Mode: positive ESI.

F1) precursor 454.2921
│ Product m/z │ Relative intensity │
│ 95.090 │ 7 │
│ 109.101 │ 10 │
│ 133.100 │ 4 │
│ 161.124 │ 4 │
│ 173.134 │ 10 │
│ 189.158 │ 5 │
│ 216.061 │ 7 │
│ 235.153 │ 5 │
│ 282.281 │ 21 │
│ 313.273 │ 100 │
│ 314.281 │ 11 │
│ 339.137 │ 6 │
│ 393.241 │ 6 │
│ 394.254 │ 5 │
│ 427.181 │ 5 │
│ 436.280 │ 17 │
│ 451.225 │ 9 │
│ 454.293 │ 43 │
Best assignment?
[M+H]+ of LPE 16:0, C21H44NO7P (rule-based lipid annotation). tR 347 s.
Peaks: 109.101: C8H13+ | 133.100: C10H13+ | 216.061: C5H15NO6P+ | 313.273: C19H37O3+ | 393.241: C19H38O6P+ | 436.280: C21H43NO6P+ | 454.293: precursor

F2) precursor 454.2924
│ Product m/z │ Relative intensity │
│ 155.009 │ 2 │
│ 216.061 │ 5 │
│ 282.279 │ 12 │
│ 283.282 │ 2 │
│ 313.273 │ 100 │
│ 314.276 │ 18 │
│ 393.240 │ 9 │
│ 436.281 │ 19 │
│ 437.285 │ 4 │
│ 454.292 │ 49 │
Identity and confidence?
[M+H]+ of LPE 16:0, C21H44NO7P (rule-based lipid annotation). tR 348 s.
Peaks: 216.061: C5H15NO6P+ | 282.279: C18H36NO+ | 313.273: C19H37O3+ | 393.240: C19H38O6P+ | 436.281: C21H43NO6P+ | 454.292: precursor

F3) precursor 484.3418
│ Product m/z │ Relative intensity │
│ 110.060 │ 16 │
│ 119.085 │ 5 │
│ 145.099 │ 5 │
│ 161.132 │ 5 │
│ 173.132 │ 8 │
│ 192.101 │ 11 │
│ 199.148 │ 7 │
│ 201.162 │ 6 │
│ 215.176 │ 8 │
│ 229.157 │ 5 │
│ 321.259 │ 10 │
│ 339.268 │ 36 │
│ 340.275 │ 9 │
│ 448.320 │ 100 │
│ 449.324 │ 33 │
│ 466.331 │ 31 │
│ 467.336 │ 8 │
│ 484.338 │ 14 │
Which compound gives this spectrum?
Ion C30H46NO4+, likely [M+H]+ of C30H45NO4; structure open. Likely class: Steroids and steroid derivatives. Confidence 0.97. tR 359 s.
Peaks: 110.060: C6H8NO+ | 119.085: C9H11+ | 161.132: C12H17+ | 173.132: C13H17+ | 192.101: C11H14NO2+ | 199.148: C15H19+ | 201.162: C15H21+ | 229.157: C16H21O+ | 321.259: C24H33+ | 339.268: C24H35O+ | 448.320: C30H42NO2+ | 466.331: C30H44NO3+ | 484.338: precursor
Possible structures for C30H45NO4 [M+H]+ (probability): CC(CCC(=O)Nc1ccccc1O)C1CCC2C3CCC4CC(O)CCC4(C)C3CC(O)C12C (in silico) (10%) | not listed (90%)

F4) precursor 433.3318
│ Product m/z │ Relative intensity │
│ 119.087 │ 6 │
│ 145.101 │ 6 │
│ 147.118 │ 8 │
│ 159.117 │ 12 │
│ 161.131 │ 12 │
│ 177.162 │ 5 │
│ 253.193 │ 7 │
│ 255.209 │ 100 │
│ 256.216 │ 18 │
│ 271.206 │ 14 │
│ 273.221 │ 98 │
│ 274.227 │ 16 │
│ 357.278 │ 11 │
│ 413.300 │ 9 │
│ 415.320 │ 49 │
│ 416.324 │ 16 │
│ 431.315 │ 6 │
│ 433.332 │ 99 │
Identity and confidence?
Composition C27H45O4+; not identified further. Confidence 1.00. tR 364 s.
Peaks: 145.101: C11H13+ | 147.118: C11H15+ | 159.117: C12H15+ | 161.131: C12H17+ | 177.162: C13H21+ | 255.209: C19H27+ | 271.206: C19H27O+ | 273.221: C19H29O+ | 357.278: C24H37O2+ | 415.320: C27H43O3+ | 433.332: precursor

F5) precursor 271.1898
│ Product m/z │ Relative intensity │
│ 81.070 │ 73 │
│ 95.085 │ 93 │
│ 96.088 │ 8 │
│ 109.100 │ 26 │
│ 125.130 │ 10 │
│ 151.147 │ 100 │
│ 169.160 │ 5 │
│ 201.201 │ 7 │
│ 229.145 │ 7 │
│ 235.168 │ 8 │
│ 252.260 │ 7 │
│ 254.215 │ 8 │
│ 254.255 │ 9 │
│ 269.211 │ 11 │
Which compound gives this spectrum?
Ion C15H27O4+, likely [M+H]+ of C15H26O4; structure open. Confidence 0.91. tR 334 s.
Peaks: 81.070: C6H9+ | 95.085: C7H11+ | 109.100: C8H13+ | 151.147: C11H19+ | 235.168: C15H23O2+
Possible structures for C15H26O4 [M+H]+ (probability): [(Z)-2-acetyloxyundec-5-enyl] acetate, CCCCCC=CCCC(COC(C)=O)OC(C)=O (8%) | CC(=O)OCCC1C(C)(C)CCCC1(C)OC(C)=O (4%) | CCCCCC=CCC(CCOC(C)=O)OC(C)=O (in silico) (3%) | not listed (85%)

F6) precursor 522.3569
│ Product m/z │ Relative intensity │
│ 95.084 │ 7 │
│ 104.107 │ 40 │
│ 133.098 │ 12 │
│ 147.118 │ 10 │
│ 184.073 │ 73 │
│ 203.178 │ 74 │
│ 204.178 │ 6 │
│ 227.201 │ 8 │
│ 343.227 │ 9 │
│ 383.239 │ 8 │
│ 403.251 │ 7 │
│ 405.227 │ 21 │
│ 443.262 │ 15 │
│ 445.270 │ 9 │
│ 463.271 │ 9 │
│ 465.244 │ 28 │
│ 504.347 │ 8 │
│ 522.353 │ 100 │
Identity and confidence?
[M+H]+ of LPC 18:1, C26H52NO7P (rule-based lipid annotation). tR 362 s.
Peaks: 95.084: C7H11+ | 104.107: C5H14NO+ | 147.118: C11H15+ | 184.073: C5H15NO4P+ | 203.178: C15H23+ | 227.201: C14H27O2+ | 445.270: C23H42O6P+ | 504.347: C26H51NO6P+ | 522.353: precursor

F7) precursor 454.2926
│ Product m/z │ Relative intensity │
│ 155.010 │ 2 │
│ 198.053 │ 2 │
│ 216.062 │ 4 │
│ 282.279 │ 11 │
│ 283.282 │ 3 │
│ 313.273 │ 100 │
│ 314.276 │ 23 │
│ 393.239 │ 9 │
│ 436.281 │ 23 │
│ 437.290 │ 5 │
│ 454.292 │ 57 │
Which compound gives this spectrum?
LPE 16:0, C21H44NO7P, [M+H]+; lysophosphatidylethanolamine by its class-specific fragments. tR 349 s.
Peaks: 216.062: C5H15NO6P+ | 282.279: C18H36NO+ | 313.273: C19H37O3+ | 393.239: C19H38O6P+ | 436.281: C21H43NO6P+ | 454.292: precursor

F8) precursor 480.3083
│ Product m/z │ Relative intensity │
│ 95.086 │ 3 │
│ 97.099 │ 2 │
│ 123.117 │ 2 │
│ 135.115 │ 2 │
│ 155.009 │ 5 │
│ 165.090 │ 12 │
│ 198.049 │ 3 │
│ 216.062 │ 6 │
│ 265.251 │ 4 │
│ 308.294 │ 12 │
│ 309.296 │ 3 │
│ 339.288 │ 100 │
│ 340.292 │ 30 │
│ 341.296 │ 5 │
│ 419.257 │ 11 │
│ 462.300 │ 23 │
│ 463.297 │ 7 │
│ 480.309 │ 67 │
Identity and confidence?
lysophosphatidylethanolamine; LPE 18:1; C23H46NO7P; [M+H]+. The chain is known only by its carbons and double bonds. tR 358 s.
Peaks: 155.009: C3H8O5P+ | 165.090: C10H13O2+ | 216.062: C5H15NO6P+ | 265.251: C18H33O+ | 308.294: C20H38NO+ | 339.288: C21H39O3+ | 419.257: C21H40O6P+ | 462.300: C23H45NO6P+ | 480.309: precursor

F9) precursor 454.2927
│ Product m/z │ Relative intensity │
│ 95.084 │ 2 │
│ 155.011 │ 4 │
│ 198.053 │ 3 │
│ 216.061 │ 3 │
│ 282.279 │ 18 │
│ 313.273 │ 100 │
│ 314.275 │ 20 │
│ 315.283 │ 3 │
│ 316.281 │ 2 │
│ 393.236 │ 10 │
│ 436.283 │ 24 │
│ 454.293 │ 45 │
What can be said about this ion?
Fragments are those of a lysophosphatidylethanolamine. Mass fits LPE 16:0, C21H44NO7P, as [M+H]+. The spectrum gives chain length, not branching or attachment site. tR 348 s.
Peaks: 282.279: C18H36NO+ | 313.273: C19H37O3+ | 393.236: C19H38O6P+ | 436.283: C21H43NO6P+ | 454.293: precursor

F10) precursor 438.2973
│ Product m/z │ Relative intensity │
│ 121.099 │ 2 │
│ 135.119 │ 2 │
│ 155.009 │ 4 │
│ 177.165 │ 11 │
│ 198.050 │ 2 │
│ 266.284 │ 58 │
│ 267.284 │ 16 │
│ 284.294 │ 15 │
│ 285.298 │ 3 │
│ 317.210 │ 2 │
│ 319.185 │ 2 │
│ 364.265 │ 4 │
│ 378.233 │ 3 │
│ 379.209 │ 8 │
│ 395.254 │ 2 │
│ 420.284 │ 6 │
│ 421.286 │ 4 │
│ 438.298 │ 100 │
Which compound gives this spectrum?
Level 3: C21H44NO6P | [M+H]+ | LPE O-16:1 or isomer. Compound class: ether lysophosphatidylethanolamine. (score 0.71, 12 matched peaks). tR 358 s.
Peaks: 155.009: C3H8O5P+ | 266.284: C18H36N+ | 284.294: C18H38NO+ | 420.284: C21H43NO5P+ | 438.298: precursor

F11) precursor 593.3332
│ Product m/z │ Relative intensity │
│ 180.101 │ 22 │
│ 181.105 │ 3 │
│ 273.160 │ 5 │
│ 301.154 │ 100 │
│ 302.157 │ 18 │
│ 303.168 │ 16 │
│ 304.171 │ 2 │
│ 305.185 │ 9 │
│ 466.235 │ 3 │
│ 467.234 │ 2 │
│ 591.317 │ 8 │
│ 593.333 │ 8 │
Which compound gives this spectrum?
Ion C33H45N4O6+, likely [M+H]+ of C33H44N4O6; structure open. Likely class: Tetrapyrroles and derivatives. Confidence 0.97. tR 364 s.
Peaks: 180.101: C10H14NO2+ | 273.160: C16H21N2O2+ | 301.154: C17H21N2O3+ | 303.168: C17H23N2O3+ | 305.185: C17H25N2O3+ | 593.333: precursor
Possible structures for C33H44N4O6 [M+H]+ (probability): Urobilinogen, CCC1=C(C)C(Cc2[nH]c(Cc3[nH]c(CC4NC(=O)C(C)=C4CC)c(C)c3CCC(=O)O)c(CCC(=O)O)c2C)NC1=O (45%) | not listed (55%)

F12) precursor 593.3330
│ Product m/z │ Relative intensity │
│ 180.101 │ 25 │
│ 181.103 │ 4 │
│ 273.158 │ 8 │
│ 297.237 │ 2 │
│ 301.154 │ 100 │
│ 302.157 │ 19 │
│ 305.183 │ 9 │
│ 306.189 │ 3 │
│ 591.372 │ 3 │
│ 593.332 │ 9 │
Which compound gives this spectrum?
Ion C33H45N4O6+, likely [M+H]+ of C33H44N4O6; structure open. Likely class: Tetrapyrroles and derivatives. Confidence 0.98. tR 359 s.
Peaks: 180.101: C10H14NO2+ | 273.158: C16H21N2O2+ | 301.154: C17H21N2O3+ | 593.332: precursor
Possible structures for C33H44N4O6 [M+H]+ (probability): Urobilinogen, CCC1=C(C)C(Cc2[nH]c(Cc3[nH]c(CC4NC(=O)C(C)=C4CC)c(C)c3CCC(=O)O)c(CCC(=O)O)c2C)NC1=O (45%) | not listed (55%)

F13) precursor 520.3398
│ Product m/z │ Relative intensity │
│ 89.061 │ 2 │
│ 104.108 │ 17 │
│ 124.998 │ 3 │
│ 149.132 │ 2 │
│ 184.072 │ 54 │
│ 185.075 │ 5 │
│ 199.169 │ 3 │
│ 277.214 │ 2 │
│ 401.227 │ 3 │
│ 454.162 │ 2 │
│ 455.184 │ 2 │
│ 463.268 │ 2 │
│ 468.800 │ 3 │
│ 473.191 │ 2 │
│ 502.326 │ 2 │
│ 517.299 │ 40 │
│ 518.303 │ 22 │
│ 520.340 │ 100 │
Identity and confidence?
LPC 18:2, C26H50NO7P, [M+H]+; lysophosphatidylcholine by its class-specific fragments. The chain is known only by its carbons and double bonds. tR 341 s.
Peaks: 104.108: C5H14NO+ | 184.072: C5H15NO4P+ | 199.169: C12H23O2+ | 502.326: C26H49NO6P+ | 520.340: precursor

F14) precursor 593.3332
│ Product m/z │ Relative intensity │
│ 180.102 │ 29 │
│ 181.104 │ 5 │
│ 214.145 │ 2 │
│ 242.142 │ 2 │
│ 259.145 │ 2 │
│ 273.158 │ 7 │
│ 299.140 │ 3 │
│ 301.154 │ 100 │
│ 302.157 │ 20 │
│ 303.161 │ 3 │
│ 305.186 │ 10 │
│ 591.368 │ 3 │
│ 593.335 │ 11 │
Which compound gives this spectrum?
Ion C33H45N4O6+, likely [M+H]+ of C33H44N4O6; structure open. Likely class: Tetrapyrroles and derivatives. Confidence 0.98. tR 360 s.
Peaks: 180.102: C10H14NO2+ | 273.158: C16H21N2O2+ | 301.154: C17H21N2O3+ | 305.186: C17H25N2O3+ | 593.335: precursor
Possible structures for C33H44N4O6 [M+H]+ (probability): Urobilinogen, CCC1=C(C)C(Cc2[nH]c(Cc3[nH]c(CC4NC(=O)C(C)=C4CC)c(C)c3CCC(=O)O)c(CCC(=O)O)c2C)NC1=O (45%) | not listed (55%)

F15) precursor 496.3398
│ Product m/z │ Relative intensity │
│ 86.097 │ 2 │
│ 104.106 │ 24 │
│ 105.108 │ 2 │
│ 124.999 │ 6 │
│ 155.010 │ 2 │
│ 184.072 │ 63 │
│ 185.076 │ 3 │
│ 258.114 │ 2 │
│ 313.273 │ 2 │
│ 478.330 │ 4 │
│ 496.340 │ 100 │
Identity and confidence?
lysophosphatidylcholine; LPC 16:0; C24H50NO7P; [M+H]+. tR 352 s.
Peaks: 104.106: C5H14NO+ | 124.999: C2H6O4P+ | 184.072: C5H15NO4P+ | 478.330: C24H49NO6P+ | 496.340: precursor

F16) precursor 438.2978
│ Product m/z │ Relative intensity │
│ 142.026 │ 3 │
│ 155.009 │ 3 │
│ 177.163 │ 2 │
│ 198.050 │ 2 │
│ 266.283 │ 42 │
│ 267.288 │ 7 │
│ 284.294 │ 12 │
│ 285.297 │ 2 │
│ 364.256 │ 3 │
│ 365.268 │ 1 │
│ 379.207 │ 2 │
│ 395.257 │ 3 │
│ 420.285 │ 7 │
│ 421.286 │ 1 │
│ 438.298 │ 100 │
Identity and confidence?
Tentative: LPE O-16:1 (C21H44NO6P, [M+H]+). (ether lysophosphatidylethanolamine). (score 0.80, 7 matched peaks). tR 358 s.
Peaks: 142.026: C2H9NO4P+ | 198.050: C5H13NO5P+ | 266.283: C18H36N+ | 284.294: C18H38NO+ | 420.285: C21H43NO5P+ | 438.298: precursor

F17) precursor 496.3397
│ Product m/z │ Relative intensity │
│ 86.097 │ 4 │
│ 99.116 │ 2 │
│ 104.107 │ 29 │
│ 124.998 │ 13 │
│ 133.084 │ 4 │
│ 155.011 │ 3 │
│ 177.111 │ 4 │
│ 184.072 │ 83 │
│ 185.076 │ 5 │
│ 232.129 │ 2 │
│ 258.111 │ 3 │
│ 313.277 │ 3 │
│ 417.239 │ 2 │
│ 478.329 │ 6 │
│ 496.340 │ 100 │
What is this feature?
lysophosphatidylcholine; LPC 16:0; C24H50NO7P; [M+H]+. tR 351 s.
Peaks: 86.097: C5H12N+ | 104.107: C5H14NO+ | 124.998: C2H6O4P+ | 184.072: C5H15NO4P+ | 478.329: C24H49NO6P+ | 496.340: precursor

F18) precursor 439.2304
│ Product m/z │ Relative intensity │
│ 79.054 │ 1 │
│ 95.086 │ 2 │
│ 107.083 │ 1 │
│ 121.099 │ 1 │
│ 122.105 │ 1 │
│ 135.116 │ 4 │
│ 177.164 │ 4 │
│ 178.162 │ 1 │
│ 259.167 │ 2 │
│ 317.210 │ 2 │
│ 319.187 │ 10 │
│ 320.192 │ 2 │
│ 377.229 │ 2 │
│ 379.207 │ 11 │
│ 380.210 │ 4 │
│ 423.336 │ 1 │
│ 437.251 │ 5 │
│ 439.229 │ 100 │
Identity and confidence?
Ion C21H36NaO8+, likely [M+Na]+ of C21H36O8; structure open. Likely class: Carboxylic acids and derivatives. Confidence 0.97. tR 343 s.
Peaks: 79.054: C6H7+ | 95.086: C7H11+ | 135.116: C10H15+ | 177.164: C13H21+ | 259.167: C15H24NaO2+ | 319.187: C17H28NaO4+ | 377.229: C20H34NaO5+ | 379.207: C19H32NaO6+ | 439.229: precursor

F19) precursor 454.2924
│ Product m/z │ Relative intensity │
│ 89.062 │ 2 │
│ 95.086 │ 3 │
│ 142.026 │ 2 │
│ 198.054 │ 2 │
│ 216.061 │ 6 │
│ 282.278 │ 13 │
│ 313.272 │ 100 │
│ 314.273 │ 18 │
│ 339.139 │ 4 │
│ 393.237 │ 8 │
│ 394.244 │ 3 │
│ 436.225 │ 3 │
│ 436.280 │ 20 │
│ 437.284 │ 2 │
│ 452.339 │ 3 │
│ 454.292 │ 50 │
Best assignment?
LPE 16:0, C21H44NO7P, [M+H]+; lysophosphatidylethanolamine by its class-specific fragments. tR 346 s.
Peaks: 216.061: C5H15NO6P+ | 282.278: C18H36NO+ | 313.272: C19H37O3+ | 393.237: C19H38O6P+ | 436.280: C21H43NO6P+ | 454.292: precursor

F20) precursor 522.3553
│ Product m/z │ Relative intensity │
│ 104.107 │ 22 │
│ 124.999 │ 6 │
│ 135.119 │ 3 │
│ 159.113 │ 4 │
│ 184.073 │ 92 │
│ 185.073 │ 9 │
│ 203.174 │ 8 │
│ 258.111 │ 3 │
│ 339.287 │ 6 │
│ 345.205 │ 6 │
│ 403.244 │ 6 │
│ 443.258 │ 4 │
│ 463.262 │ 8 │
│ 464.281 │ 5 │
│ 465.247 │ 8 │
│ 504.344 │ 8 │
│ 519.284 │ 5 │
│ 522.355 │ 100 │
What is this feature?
Fragments are those of a lysophosphatidylcholine. Mass fits LPC 18:1, C26H52NO7P, as [M+H]+. Double-bond position and branching are not determined. tR 360 s.
Peaks: 104.107: C5H14NO+ | 124.999: C2H6O4P+ | 184.073: C5H15NO4P+ | 339.287: C21H39O3+ | 345.205: C14H34O7P+ | 504.344: C26H51NO6P+ | 522.355: precursor

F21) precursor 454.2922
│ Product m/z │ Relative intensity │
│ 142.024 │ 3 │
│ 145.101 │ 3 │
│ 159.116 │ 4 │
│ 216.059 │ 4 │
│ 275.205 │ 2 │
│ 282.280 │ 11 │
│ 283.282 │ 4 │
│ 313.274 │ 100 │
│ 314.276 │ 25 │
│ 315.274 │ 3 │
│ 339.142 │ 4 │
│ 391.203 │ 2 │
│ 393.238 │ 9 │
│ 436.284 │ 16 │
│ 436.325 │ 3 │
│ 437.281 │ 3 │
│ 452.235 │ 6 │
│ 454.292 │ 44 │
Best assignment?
LPE 16:0, C21H44NO7P, [M+H]+; lysophosphatidylethanolamine by its class-specific fragments. The spectrum gives chain length, not branching or attachment site. tR 345 s.
Peaks: 282.280: C18H36NO+ | 313.274: C19H37O3+ | 393.238: C19H38O6P+ | 436.284: C21H43NO6P+ | 454.292: precursor

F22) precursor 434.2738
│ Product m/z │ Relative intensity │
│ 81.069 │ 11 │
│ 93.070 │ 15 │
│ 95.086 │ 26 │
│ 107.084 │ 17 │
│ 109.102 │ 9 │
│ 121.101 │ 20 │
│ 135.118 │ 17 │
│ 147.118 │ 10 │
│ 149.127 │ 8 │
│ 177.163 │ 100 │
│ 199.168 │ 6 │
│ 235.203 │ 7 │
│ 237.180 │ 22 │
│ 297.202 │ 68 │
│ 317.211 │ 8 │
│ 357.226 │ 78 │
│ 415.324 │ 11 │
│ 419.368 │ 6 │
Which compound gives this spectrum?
Ion C21H40NO8+, likely [M+NH4]+ of C21H36O8; structure open. Likely class: Carboxylic acids and derivatives. Confidence 0.94. tR 343 s.
Peaks: 81.069: C6H9+ | 93.070: C7H9+ | 95.086: C7H11+ | 107.084: C8H11+ | 109.102: C8H13+ | 121.101: C9H13+ | 135.118: C10H15+ | 177.163: C13H21+ | 199.168: C12H23O2+ | 317.211: C20H29O3+ | 357.226: C19H33O6+
Possible structures for C21H36O8 [M+NH4]+ (probability): [7-acetyloxy-4,4-bis(3-acetyloxypropyl)heptyl] acetate, CC(=O)OCCCC(CCCOC(C)=O)(CCCOC(C)=O)CCCOC(C)=O (7%) | [(2S,3S,4R)-2,3,4-triacetyloxytridecyl] acetate, CCCCCCCCCC(OC(C)=O)C(OC(C)=O)C(COC(C)=O)OC(C)=O (5%) | not listed (88%)

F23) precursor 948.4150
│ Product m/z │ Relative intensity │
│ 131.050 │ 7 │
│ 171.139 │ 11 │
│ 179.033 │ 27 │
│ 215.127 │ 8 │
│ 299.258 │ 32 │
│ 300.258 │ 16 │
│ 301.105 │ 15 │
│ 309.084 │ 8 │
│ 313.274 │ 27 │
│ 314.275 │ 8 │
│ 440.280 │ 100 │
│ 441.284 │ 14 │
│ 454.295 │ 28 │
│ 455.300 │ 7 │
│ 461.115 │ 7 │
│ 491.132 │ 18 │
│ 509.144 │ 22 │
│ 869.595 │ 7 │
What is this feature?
Unknown. tR 348 s.

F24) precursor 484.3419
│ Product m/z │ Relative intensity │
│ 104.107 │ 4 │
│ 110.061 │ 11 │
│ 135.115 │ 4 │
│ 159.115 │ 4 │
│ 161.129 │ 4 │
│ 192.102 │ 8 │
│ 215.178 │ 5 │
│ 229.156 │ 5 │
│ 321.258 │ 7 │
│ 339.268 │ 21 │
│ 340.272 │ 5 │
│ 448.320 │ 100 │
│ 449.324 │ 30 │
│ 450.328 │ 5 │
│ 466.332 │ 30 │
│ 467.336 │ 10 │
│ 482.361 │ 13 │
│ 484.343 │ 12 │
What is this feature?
Ion C30H46NO4+, likely [M+H]+ of C30H45NO4; structure open. Likely class: Steroids and steroid derivatives. Confidence 0.97. tR 360 s.
Peaks: 110.061: C6H8NO+ | 192.102: C11H14NO2+ | 215.178: C16H23+ | 321.258: C24H33+ | 339.268: C24H35O+ | 448.320: C30H42NO2+ | 466.332: C30H44NO3+ | 484.343: precursor
Possible structures for C30H45NO4 [M+H]+ (probability): CC(CCC(=O)Nc1ccccc1O)C1CCC2C3CCC4CC(O)CCC4(C)C3CC(O)C12C (in silico) (10%) | not listed (90%)

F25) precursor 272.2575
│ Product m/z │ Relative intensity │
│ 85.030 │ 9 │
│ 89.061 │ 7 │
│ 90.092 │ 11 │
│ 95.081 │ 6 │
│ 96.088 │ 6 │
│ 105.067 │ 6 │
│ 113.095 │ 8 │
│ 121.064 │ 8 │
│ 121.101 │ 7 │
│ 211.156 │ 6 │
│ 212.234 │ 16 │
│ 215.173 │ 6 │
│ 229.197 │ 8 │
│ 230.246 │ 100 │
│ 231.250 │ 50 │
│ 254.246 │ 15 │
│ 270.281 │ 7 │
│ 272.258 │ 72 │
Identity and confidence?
Composition C16H34NO2+; not identified further. Confidence 0.95. tR 360 s.
Peaks: 90.092: C4H12NO+ | 113.095: C7H13O+ | 121.101: C9H13+ | 230.246: C14H32NO+ | 254.246: C16H32NO+ | 272.258: precursor

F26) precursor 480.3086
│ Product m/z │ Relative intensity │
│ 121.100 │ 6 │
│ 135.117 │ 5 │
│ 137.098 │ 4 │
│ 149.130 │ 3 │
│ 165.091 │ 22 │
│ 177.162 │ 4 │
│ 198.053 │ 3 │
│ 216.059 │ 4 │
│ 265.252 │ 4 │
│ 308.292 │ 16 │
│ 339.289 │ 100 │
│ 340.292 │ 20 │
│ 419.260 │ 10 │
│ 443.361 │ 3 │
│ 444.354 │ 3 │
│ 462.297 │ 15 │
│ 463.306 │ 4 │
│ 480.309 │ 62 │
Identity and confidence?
Lipid: LPE 18:1 (C23H46NO7P, [M+H]+). The chain is known only by its carbons and double bonds. tR 357 s.
Peaks: 121.100: C9H13+ | 135.117: C10H15+ | 165.091: C10H13O2+ | 265.252: C18H33O+ | 308.292: C20H38NO+ | 339.289: C21H39O3+ | 462.297: C23H45NO6P+ | 480.309: precursor

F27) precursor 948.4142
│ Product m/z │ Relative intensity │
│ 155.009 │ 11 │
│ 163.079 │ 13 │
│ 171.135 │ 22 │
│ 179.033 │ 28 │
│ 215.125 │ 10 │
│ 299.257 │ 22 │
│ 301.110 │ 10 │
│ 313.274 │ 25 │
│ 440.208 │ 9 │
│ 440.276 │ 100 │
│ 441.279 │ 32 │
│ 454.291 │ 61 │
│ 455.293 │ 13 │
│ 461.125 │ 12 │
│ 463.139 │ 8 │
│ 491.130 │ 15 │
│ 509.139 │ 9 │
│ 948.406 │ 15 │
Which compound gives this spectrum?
Unassigned. tR 349 s.

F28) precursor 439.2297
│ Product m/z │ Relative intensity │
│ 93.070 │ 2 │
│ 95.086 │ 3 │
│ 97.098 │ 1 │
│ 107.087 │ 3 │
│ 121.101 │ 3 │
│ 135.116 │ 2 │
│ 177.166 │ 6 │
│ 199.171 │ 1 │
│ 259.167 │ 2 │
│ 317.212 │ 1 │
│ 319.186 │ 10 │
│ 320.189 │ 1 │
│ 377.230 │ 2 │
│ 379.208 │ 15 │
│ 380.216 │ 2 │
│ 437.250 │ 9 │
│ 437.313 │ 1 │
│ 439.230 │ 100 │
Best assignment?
Ion C21H36NaO8+, likely [M+Na]+ of C21H36O8; structure open. Likely class: Carboxylic acids and derivatives. Confidence 0.97. tR 342 s.
Peaks: 93.070: C7H9+ | 95.086: C7H11+ | 121.101: C9H13+ | 135.116: C10H15+ | 259.167: C15H24NaO2+ | 317.212: C20H29O3+ | 319.186: C17H28NaO4+ | 377.230: C20H34NaO5+ | 379.208: C19H32NaO6+ | 439.230: precursor

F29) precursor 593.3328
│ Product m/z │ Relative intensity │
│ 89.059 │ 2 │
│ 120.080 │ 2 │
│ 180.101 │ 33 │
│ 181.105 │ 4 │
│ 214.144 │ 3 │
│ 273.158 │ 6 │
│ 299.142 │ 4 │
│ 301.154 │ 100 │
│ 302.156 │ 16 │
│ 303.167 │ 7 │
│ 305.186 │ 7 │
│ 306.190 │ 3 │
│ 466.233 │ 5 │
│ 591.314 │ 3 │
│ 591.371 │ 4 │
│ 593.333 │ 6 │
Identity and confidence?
Ion C33H45N4O6+, likely [M+H]+ of C33H44N4O6; structure open. Likely class: Tetrapyrroles and derivatives. Confidence 0.97. tR 360 s.
Peaks: 180.101: C10H14NO2+ | 273.158: C16H21N2O2+ | 301.154: C17H21N2O3+ | 305.186: C17H25N2O3+ | 593.333: precursor
Possible structures for C33H44N4O6 [M+H]+ (probability): Urobilinogen, CCC1=C(C)C(Cc2[nH]c(Cc3[nH]c(CC4NC(=O)C(C)=C4CC)c(C)c3CCC(=O)O)c(CCC(=O)O)c2C)NC1=O (45%) | not listed (55%)

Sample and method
Species: Homo sapiens
MS platform: maXis impact HD
Study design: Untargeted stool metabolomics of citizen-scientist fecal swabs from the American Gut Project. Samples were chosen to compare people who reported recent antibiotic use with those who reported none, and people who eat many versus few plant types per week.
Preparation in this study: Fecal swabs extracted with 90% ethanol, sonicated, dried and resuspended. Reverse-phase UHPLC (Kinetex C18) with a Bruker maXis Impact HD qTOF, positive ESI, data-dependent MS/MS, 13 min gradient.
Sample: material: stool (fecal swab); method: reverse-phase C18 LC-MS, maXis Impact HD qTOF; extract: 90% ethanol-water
Project: American Gut Phase 1 - Metabolomics
Accession: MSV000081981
